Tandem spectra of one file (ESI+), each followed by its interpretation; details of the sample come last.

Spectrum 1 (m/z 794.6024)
794.6043 10000 "precursor" | 306.0351 227 | 291.0155 257 | 238.2061 219 | 237.2656 226 | 214.8076 242 | 146.9819 1620 "C2H5NaO4P+" | 111.1171 250 "C8H15+" | 102.9958 200 | 97.1016 1113 "C7H13+" | 86.0972 1615 "C5H12N+" | 83.0863 922 "C6H11+" | 81.0706 309 "C6H9+" | 72.8797 236 | 71.0863 314 "C5H11+" | 71.0737 230 | 69.0706 1584 "C5H9+" | 57.0707 649 "C4H9+"
Assignment: Lipid PC O-36:2 (C44H86NO7P, [M+Na]+); chains and positions are not fixed. Another ion of the same compound would help confirm this. Confidence 0.92. It comes off at 14.5 min.

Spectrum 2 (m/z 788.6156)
788.6165 5439 "precursor" | 734.4942 105 | 184.0735 10000 "C5H15NO4P+" | 125.0000 1992 "C2H6O4P+" | 104.1074 237 | 98.9846 1085 "H4O4P+" | 86.0971 3291 "C5H12N+" | 71.0737 798 | 60.0816 592 "C3H10N+" | 56.0503 166
Assignment: PC 36:1, C44H86NO8P, [M+H]+; phosphatidylcholine by its class-specific fragments. It comes off at 14.6 min.

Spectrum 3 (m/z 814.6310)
814.6328 6694 "precursor" | 384.9914 138 | 320.8469 124 | 184.0735 10000 "C5H15NO4P+" | 181.1310 157 | 125.0001 2625 "C2H6O4P+" | 104.1077 213 | 98.9845 1626 "H4O4P+" | 86.0971 4150 "C5H12N+" | 71.0737 969 | 60.0816 793 "C3H10N+"
Assignment: phosphatidylcholine; PC 38:2; C46H88NO8P; [M+H]+. It comes off at 14.7 min.

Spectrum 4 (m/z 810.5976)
810.6000 10000 "precursor" | 731.5062 158 | 309.0229 141 | 248.8401 172 | 235.1741 147 | 169.0310 132 | 146.9820 2332 "C2H5NaO4P+" | 121.1016 150 "C9H13+" | 111.1178 139 "C8H15+" | 95.0860 240 "C7H11+" | 86.0971 1560 "C5H12N+" | 81.0706 343 "C6H9+" | 79.0547 170 "C6H7+" | 71.0862 257 "C5H11+" | 71.0737 543 | 69.0706 311 "C5H9+" | 67.0550 281 "C5H7+" | 62.0275 134 | 57.0707 267 "C4H9+"
Assignment: Lipid PC 36:1 (C44H86NO8P, [M+Na]+); chains and positions are not fixed. Another ion of the same compound would help confirm this. Confidence 0.90. It comes off at 14.7 min.

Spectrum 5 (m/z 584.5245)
549.4890 10000 "C35H65O4+ (loss of H2O + NH3)" | 400.0158 667 | 339.2910 4534 "C21H39O3+" | 313.2743 3943 | 311.2593 2942 "C19H35O3+" | 285.2425 6089 | 166.1218 663 | 135.1167 1154 "C10H15+" | 109.1014 811 "C8H13+" | 97.1022 864 "C7H13+" | 95.0862 1772 "C7H11+" | 85.1024 920 "C6H13+" | 83.0865 1442 "C6H11+" | 81.0707 1913 "C6H9+" | 71.0865 1218 "C5H11+" | 69.0709 1718 "C5H9+" | 67.0550 1953 "C5H7+" | 57.0707 2637 "C4H9+" | 57.0343 666 "C3H5O+" | 55.0551 1165 "C4H7+" | 51.9355 674
Assignment: Fragments are those of a diacylglycerol. Mass fits DG 32:1, C35H66O5, as [M+NH4]+. Only the total of carbons and double bonds is known. It comes off at 14.7 min.

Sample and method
Organism or sample type: Mus musculus
Instrument: Thermo Q Exactive HF hybrid Orbitrap
Study design: Murine pancreatic cancer cells were treated with the glutamine antagonist DON or vehicle and analysed by lipidomics. The study asks how broad glutamine antagonism changes membrane lipid levels in PDAC cells.
Treatment: DON (6-diazo-5-oxo-L-norleucine)
Material: Cultured cells
Run details: chromatography: HILIC; WatersTM CSH-C18 (2.1 x100 mm, 1.7 μm)
Dataset: Targeting Pancreatic Cancer Metabolic Dependencies through Glutamine Antagonism (Lipidomics mus musculus)
Accession: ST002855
